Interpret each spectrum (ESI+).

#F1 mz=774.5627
strong (>30%): 184.0733
medium (5-30%): 86.0970 [C5H12N+] 104.1074 [C5H14NO+] 124.9999 [C2H6O4P+] 774.5626 [C42H81NO9P+ precursor]
weak (<5%): 60.0816 185.0767
Annotation: Composition C42H81NO9P+; not identified further. Likely class: Glycerophospholipids. Estimated probability 0.95. tR 4.7 min.

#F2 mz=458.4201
strong (>30%): 98.0968 [C6H12N+] 174.1487 [C9H20NO2+] 325.3098 [C21H41O2+] 458.4199 [C27H56NO4+ precursor]
medium (5-30%): 57.0706 [C4H9+] 71.0862 [C5H11+] 81.0705 [C6H9+] 85.1017 [C6H13+] 116.1070 [C6H14NO+] 156.1382 [C9H18NO+]
Annotation: Composition C27H56NO4+; not identified further. Estimated probability 0.98. tR 4.1 min.

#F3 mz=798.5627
strong (>30%): 184.0732
medium (5-30%): 86.0969 [C5H12N+] 104.1073 [C5H14NO+] 124.9999 [C2H6O4P+] 798.5623 [C44H81NO9P+ precursor]
weak (<5%): 60.0815
Annotation: [M+H]+ of PC 36:4;O, C44H80NO9P. Estimated probability 0.97. tR 4.7 min.

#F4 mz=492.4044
strong (>30%): 71.0862 [C5H11+] 85.1018 [C6H13+] 102.1282 149.0233 [C8H5O3+]
medium (5-30%): 57.0707 [C4H9+] 59.0612 74.0970 141.1641 [C10H21+]
weak (<5%): 88.1125 167.0343 [C8H7O4+]
Annotation: Composition C30H54NO4+; not identified further. Likely class: Benzene and substituted derivatives. Estimated probability 0.97. tR 4.3 min.

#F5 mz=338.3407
strong (>30%): 338.3413 [C22H44NO+ precursor]
medium (5-30%): 72.0815 [C4H10N+]
weak (<5%): 57.0708 [C4H9+] 59.0611 69.0706 [C5H9+] 71.0861 [C5H11+] 81.0704 [C6H9+] 83.0862 [C6H11+] 95.0859 [C7H11+] 97.1015 [C7H13+]
Annotation: C22H44NO+; most likely C22H43NO as [M+H]+. No structure assigned. Estimated probability 0.73. tR 4.6 min.

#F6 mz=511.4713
strong (>30%): 57.0707 [C4H9+] 71.0862 [C5H11+] 85.1018 [C6H13+] 101.0601 [C5H9O2+] 111.0444 [C6H7O2+] 129.0548 [C6H9O3+] 147.0648 [C6H11O4+]
medium (5-30%): 99.1174 [C7H15+] 311.2581 [C19H35O3+] 329.2690 [C19H37O4+]
Annotation: Composition C32H63O4+; not identified further. Estimated probability 0.99. tR 4.8 min.

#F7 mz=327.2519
strong (>30%): 57.0707 [C4H9+] 127.1119 [C8H15O+] 327.2530 [C19H35O4+ precursor]
medium (5-30%): 67.0549 [C5H7+] 109.1014 [C8H13+]
weak (<5%): 91.9372
Annotation: Composition C19H35O4+; not identified further. May be an in-source fragment. Estimated probability 0.99. tR 4.7 min.

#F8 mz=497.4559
strong (>30%): 57.0707 [C4H9+] 71.0862 [C5H11+] 85.1018 [C6H13+] 101.0602 [C5H9O2+] 111.0443 [C6H7O2+] 129.0547 [C6H9O3+] 147.0651 [C6H11O4+]
medium (5-30%): 59.0612 297.2429 [C18H33O3+] 311.2572 [C19H35O3+]
Annotation: Composition C31H61O4+; not identified further. Estimated probability 0.99. tR 4.2 min.

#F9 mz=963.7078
strong (>30%): 493.3496
medium (5-30%): 127.1118 [C8H15O+] 327.2527 349.2342 [C19H34NaO4+] 494.3533
weak (<5%): 184.0734
Annotation: Composition C54H100NaO12+; not identified further. Estimated probability 0.99. tR 4.6 min.

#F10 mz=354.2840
strong (>30%): 103.0757 [C5H11O2+]
medium (5-30%): 59.0499 [C3H7O+] 87.0446 [C4H7O2+] 175.1327 [C9H19O3+]
weak (<5%): 101.0965 104.0791 119.0704 [C5H11O3+] 163.1329
Annotation: C17H40NO6+; most likely C17H36O6 as [M+NH4]+. No structure assigned. Likely class: Organooxygen compounds. Estimated probability 0.95. tR 4.4 min.
Ranked candidates for C17H36O6 [M+NH4]+: CCCCOCCOCCOCOCCOCCOCCCC: 42%; something else: 58%

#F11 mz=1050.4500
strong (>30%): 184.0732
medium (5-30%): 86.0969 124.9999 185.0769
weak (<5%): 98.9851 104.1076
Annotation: Unassigned. tR 4.7 min.

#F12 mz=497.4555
strong (>30%): 57.0707 [C4H9+] 71.0862 [C5H11+] 85.1017 [C6H13+] 101.0602 [C5H9O2+] 111.0444 [C6H7O2+] 129.0548 [C6H9O3+] 147.0652 [C6H11O4+]
medium (5-30%): 99.1174 [C7H15+] 297.2418 [C18H33O3+] 311.2571 [C19H35O3+]
Annotation: Composition C31H61O4+; not identified further. Likely class: Fatty Acyls. Estimated probability 0.99. tR 4.4 min.

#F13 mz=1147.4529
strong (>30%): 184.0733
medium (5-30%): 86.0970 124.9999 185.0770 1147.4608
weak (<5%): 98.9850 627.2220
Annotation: No confident match or formula. tR 4.7 min.

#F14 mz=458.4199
strong (>30%): 174.1488 [C9H20NO2+] 458.4200 [C27H56NO4+ precursor]
medium (5-30%): 57.0707 [C4H9+] 71.0862 [C5H11+] 81.0704 [C6H9+] 85.1017 [C6H13+] 98.0969 [C6H12N+] 116.1069 [C6H14NO+] 156.1382 [C9H18NO+] 325.3097 [C21H41O2+]
Annotation: Composition C27H56NO4+; not identified further. Likely class: Fatty Acyls. Estimated probability 0.97. tR 4.3 min.

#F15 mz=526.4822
strong (>30%): 280.2631 [C18H34NO+] 526.4830 [C32H64NO4+ precursor]
medium (5-30%): 60.0452 [C2H6NO+] 71.0862 [C5H11+] 95.0859 [C7H11+] 242.2475 [C15H32NO+] 250.2526 [C17H32N+] 281.2671 298.2738 [C18H36NO2+] 316.2844 [C18H38NO3+]
Annotation: Composition C32H64NO4+; not identified further. Estimated probability 0.95. tR 4.5 min.

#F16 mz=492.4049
strong (>30%): 59.0612 71.0862 [C5H11+] 85.1018 [C6H13+] 102.1281 149.0234 [C8H5O3+]
medium (5-30%): 57.0707 [C4H9+] 74.0971 141.1637 [C10H21+]
weak (<5%): 99.1174 [C7H15+] 167.0343 [C8H7O4+]
Annotation: Composition C30H54NO4+; not identified further. Likely class: Benzene and substituted derivatives. Estimated probability 0.97. tR 4.2 min.

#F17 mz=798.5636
strong (>30%): 184.0733
medium (5-30%): 86.0970 [C5H12N+] 104.1074 [C5H14NO+] 124.9999 [C2H6O4P+] 185.0768 798.5619 [C44H81NO9P+ precursor]
weak (<5%): 60.0816 [C3H10N+]
Annotation: [M+H]+ of PC 36:4;O, C44H80NO9P. Estimated probability 0.95. tR 4.5 min.

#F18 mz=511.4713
strong (>30%): 57.0707 [C4H9+] 71.0863 [C5H11+] 85.1017 [C6H13+] 101.0602 [C5H9O2+] 111.0443 [C6H7O2+] 129.0548 [C6H9O3+] 147.0651 [C6H11O4+]
medium (5-30%): 83.0497 [C5H7O+] 99.1174 [C7H15+] 311.2579 [C19H35O3+]
Annotation: Composition C32H63O4+; not identified further. Estimated probability 0.99. tR 4.5 min.

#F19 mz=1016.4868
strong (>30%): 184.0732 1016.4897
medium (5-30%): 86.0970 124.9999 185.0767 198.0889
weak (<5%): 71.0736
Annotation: Unassigned. tR 4.8 min.

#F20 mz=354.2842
strong (>30%): 103.0757 [C5H11O2+]
medium (5-30%): 59.0499 [C3H7O+] 87.0446 [C4H7O2+] 175.1328 [C9H19O3+]
weak (<5%): 101.0965 104.0791 119.0704 163.1328
Annotation: C17H40NO6+; most likely C17H36O6 as [M+NH4]+. No structure assigned. Estimated probability 0.95. tR 4.6 min.
Ranked candidates for C17H36O6 [M+NH4]+: CCCCOCCOCCOCOCCOCCOCCCC: 42%; something else: 58%

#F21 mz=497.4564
strong (>30%): 57.0707 [C4H9+] 71.0862 [C5H11+] 85.1018 [C6H13+] 101.0601 [C5H9O2+] 111.0444 [C6H7O2+] 129.0547 [C6H9O3+] 147.0652 [C6H11O4+]
medium (5-30%): 59.0612 297.2422 [C18H33O3+] 311.2574 [C19H35O3+]
Annotation: Composition C31H61O4+; not identified further. Likely class: Fatty Acyls. Estimated probability 0.99. tR 4.1 min.

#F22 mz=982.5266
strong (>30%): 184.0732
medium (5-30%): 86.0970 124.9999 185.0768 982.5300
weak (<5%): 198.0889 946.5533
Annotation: No annotation. tR 4.8 min.

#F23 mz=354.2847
strong (>30%): 103.0757 [C5H11O2+]
medium (5-30%): 59.0499 [C3H7O+] 87.0446 [C4H7O2+] 175.1328 [C9H19O3+]
weak (<5%): 101.0965 104.0790 119.0705
Annotation: C17H40NO6+; most likely C17H36O6 as [M+NH4]+. No structure assigned. Likely class: Organooxygen compounds. Estimated probability 0.95. tR 4.1 min.
Ranked candidates for C17H36O6 [M+NH4]+: CCCCOCCOCCOCOCCOCCOCCCC: 42%; something else: 58%

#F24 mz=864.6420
strong (>30%): 184.0733
medium (5-30%): 86.0970 [C5H12N+] 125.0000 [C2H6O4P+] 806.5899
weak (<5%): 60.0815 185.0769 807.5898
Annotation: [M+H]+ of PC 42:5, C50H90NO8P (rule-based lipid annotation). Only the total of carbons and double bonds is known. tR 4.2 min.

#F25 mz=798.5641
strong (>30%): 184.0733
medium (5-30%): 86.0969 [C5H12N+] 125.0000 [C2H6O4P+] 798.5607 [C44H81NO9P+ precursor]
weak (<5%): 60.0816 185.0768
Annotation: [M+H]+ of PC 36:4;O, C44H80NO9P. Estimated probability 0.97. tR 4.1 min.

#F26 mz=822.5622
strong (>30%): 184.0733
medium (5-30%): 86.0970 [C5H12N+] 125.0000 [C2H6O4P+] 822.5638 [C46H81NO9P+ precursor]
weak (<5%): 60.0815 104.1075 185.0767
Annotation: C46H81NO9P+; most likely C46H80NO9P as [M+H]+. No structure assigned. Likely class: Glycerophospholipids. Estimated probability 0.91. tR 4.8 min.

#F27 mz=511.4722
strong (>30%): 57.0707 [C4H9+] 71.0862 [C5H11+] 85.1018 [C6H13+] 101.0601 [C5H9O2+] 111.0444 [C6H7O2+] 129.0547 [C6H9O3+] 147.0652 [C6H11O4+]
medium (5-30%): 59.0611 83.0498 [C5H7O+] 311.2574 [C19H35O3+]
Annotation: Composition C32H63O4+; not identified further. Likely class: Fatty Acyls. Estimated probability 0.99. tR 4.2 min.

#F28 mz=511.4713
strong (>30%): 57.0707 [C4H9+] 71.0862 [C5H11+] 85.1018 [C6H13+] 101.0601 [C5H9O2+] 111.0444 [C6H7O2+] 129.0548 [C6H9O3+] 147.0651 [C6H11O4+] 311.2584 [C19H35O3+]
medium (5-30%): 59.0612 83.0497 [C5H7O+]
Annotation: Composition C32H63O4+; not identified further. Likely class: Fatty Acyls. Estimated probability 0.99. tR 4.4 min.

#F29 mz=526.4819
strong (>30%): 280.2632 [C18H34NO+] 298.2739 [C18H36NO2+] 526.4832 [C32H64NO4+ precursor]
medium (5-30%): 60.0452 [C2H6NO+] 71.0862 [C5H11+] 94.0656 [C6H8N+] 95.0859 [C7H11+] 242.2475 [C15H32NO+] 250.2526 [C17H32N+] 316.2844 [C18H38NO3+]
Annotation: Composition C32H64NO4+; not identified further. Estimated probability 0.95. tR 4.4 min.

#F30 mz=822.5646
strong (>30%): 184.0733
medium (5-30%): 86.0970 [C5H12N+] 125.0000 [C2H6O4P+] 822.5651 [C46H81NO9P+ precursor]
weak (<5%): 60.0815 [C3H10N+] 104.1074 [C5H14NO+] 185.0775
Annotation: C46H81NO9P+; most likely C46H80NO9P as [M+H]+. No structure assigned. Estimated probability 0.91. tR 4.1 min.

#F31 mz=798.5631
strong (>30%): 184.0733
medium (5-30%): 86.0970 [C5H12N+] 125.0000 [C2H6O4P+] 798.5627 [C44H81NO9P+ precursor]
weak (<5%): 60.0816 185.0765
Annotation: [M+H]+ of PC 36:4;O, C44H80NO9P. Estimated probability 0.97. tR 4.3 min.

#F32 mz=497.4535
strong (>30%): 57.0707 [C4H9+] 71.0862 [C5H11+] 85.1018 [C6H13+] 101.0601 [C5H9O2+] 111.0444 [C6H7O2+] 129.0548 [C6H9O3+] 147.0652 [C6H11O4+]
medium (5-30%): 99.1173 [C7H15+] 297.2423 [C18H33O3+] 311.2577 [C19H35O3+]
Annotation: Composition C31H61O4+; not identified further. Likely class: Fatty Acyls. Estimated probability 0.99. tR 4.7 min.

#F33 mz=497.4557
strong (>30%): 57.0707 [C4H9+] 71.0863 [C5H11+] 85.1018 [C6H13+] 101.0602 [C5H9O2+] 111.0444 [C6H7O2+] 129.0547 [C6H9O3+] 147.0651 [C6H11O4+]
medium (5-30%): 59.0611 297.2423 [C18H33O3+] 311.2570 [C19H35O3+]
Annotation: Composition C31H61O4+; not identified further. Likely class: Fatty Acyls. Estimated probability 0.99. tR 4.6 min.

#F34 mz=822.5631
strong (>30%): 184.0732
medium (5-30%): 86.0970 [C5H12N+] 125.0000 [C2H6O4P+] 822.5634 [C46H81NO9P+ precursor]
weak (<5%): 60.0815 [C3H10N+] 185.0771
Annotation: C46H81NO9P+; most likely C46H80NO9P as [M+H]+. No structure assigned. Likely class: Glycerophospholipids. Estimated probability 0.91. tR 4.6 min.

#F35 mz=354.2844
strong (>30%): 103.0758 [C5H11O2+]
medium (5-30%): 59.0499 [C3H7O+] 87.0446 [C4H7O2+] 175.1328 [C9H19O3+]
weak (<5%): 101.0965 104.0790
Annotation: C17H40NO6+; most likely C17H36O6 as [M+NH4]+. No structure assigned. Likely class: Organooxygen compounds. Estimated probability 0.95. tR 4.3 min.
Ranked candidates for C17H36O6 [M+NH4]+: CCCCOCCOCCOCOCCOCCOCCCC: 42%; something else: 58%

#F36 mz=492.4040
strong (>30%): 71.0862 [C5H11+] 85.1018 [C6H13+] 102.1282 149.0233 [C8H5O3+]
medium (5-30%): 57.0707 [C4H9+] 59.0612 88.1126 141.1638 [C10H21+] 167.0340 [C8H7O4+]
weak (<5%): 447.3457 [C28H47O4+ (C2H7N lost)]
Annotation: Composition C30H54NO4+; not identified further. Estimated probability 0.97. tR 4.5 min.

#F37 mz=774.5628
strong (>30%): 184.0733
medium (5-30%): 86.0970 [C5H12N+] 104.1074 [C5H14NO+] 125.0000 [C2H6O4P+] 774.5631 [C42H81NO9P+ precursor]
weak (<5%): 60.0815 185.0774
Annotation: Composition C42H81NO9P+; not identified further. Likely class: Glycerophospholipids. Estimated probability 0.95. tR 4.5 min.

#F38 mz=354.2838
strong (>30%): 103.0757 [C5H11O2+]
medium (5-30%): 59.0499 [C3H7O+] 87.0446 [C4H7O2+] 175.1327 [C9H19O3+]
weak (<5%): 101.0966 104.0791 119.0704 163.1327
Annotation: C17H40NO6+; most likely C17H36O6 as [M+NH4]+. No structure assigned. Likely class: Organooxygen compounds. Estimated probability 0.95. tR 4.8 min.
Ranked candidates for C17H36O6 [M+NH4]+: CCCCOCCOCCOCOCCOCCOCCCC: 42%; something else: 58%

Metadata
Sample origin: Homo sapiens
Extract: chloroform/methanol (2:1)
Material: plasma
Dataset: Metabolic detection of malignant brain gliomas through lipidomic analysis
Keywords: Malignant brain gliomas, Lipidomics
